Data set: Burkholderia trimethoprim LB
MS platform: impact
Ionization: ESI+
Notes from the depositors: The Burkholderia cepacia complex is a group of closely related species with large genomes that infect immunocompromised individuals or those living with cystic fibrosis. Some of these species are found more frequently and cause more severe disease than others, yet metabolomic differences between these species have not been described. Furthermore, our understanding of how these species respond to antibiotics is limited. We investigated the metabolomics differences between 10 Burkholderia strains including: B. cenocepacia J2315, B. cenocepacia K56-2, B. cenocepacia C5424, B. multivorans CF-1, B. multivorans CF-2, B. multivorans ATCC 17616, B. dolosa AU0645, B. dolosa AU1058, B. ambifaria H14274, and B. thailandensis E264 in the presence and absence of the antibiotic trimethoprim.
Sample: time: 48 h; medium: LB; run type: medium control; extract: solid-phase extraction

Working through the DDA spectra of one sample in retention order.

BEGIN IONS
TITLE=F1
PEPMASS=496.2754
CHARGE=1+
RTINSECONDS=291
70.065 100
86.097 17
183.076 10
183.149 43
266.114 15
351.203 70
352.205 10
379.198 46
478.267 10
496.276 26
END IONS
Ion C23H38N5O7+, likely [M+H]+ of C23H37N5O7; structure open. Class: Polypeptides.
Annotated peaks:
- 70.065 C4H8N+
- 86.097 C5H12N+
- 183.076 C8H11N2O3+
- 266.114 C12H16N3O4+
- 351.203 C17H27N4O4+
- 478.267 C23H36N5O6+
- 496.276 precursor
Chance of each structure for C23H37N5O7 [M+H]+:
- CCC(C)C(NC(=O)C1CCCN1C(=O)CNC(=O)C1CCC(=O)N1)C(=O)NC(C(=O)O)C(C)C (in silico) (7%)
- CC(C)CC(NC(=O)C1CCCN1C(=O)CNC(=O)C1CCC(=O)N1)C(=O)NC(C(=O)O)C(C)C (in silico) (4%)
- other (89%)

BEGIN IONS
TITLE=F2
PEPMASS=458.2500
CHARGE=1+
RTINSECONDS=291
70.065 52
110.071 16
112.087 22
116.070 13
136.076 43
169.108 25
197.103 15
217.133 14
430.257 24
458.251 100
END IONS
Ion C22H32N7O4+, likely [M+H]+ of C22H31N7O4; structure open. Class: Carboxylic acids and derivatives.
Annotated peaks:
- 70.065 C4H8N+
- 110.071 C5H8N3+
- 112.087 C5H10N3+
- 116.070 C5H10NO2+
- 136.076 C8H10NO+
- 169.108 C7H13N4O+
- 197.103 C8H13N4O2+
- 217.133 C13H17N2O+
- 430.257 C21H32N7O3+
- 458.251 precursor
Chance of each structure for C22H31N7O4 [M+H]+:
- N=C(N)NCCCC1NC(=O)C(Cc2ccccc2)NC(=O)C2CCCN2C(=O)CNC1=O (in silico) (7%)
- N=C(N)NCCCC1NC(=O)CNC(=O)C(Cc2ccccc2)NC(=O)C2CCCN2C1=O (in silico) (3%)
- other (90%)

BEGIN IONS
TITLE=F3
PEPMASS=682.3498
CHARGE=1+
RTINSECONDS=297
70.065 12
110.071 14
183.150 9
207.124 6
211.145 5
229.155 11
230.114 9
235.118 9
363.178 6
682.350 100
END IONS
Level 4: C38H44FN7O4 | [M+H]+.
Annotated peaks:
- 70.065 C4H8N+
- 110.071 C5H8N3+
- 207.124 C10H15N4O+
- 235.118 C11H15N4O2+
- 363.178 C16H23N6O4+
- 682.350 precursor
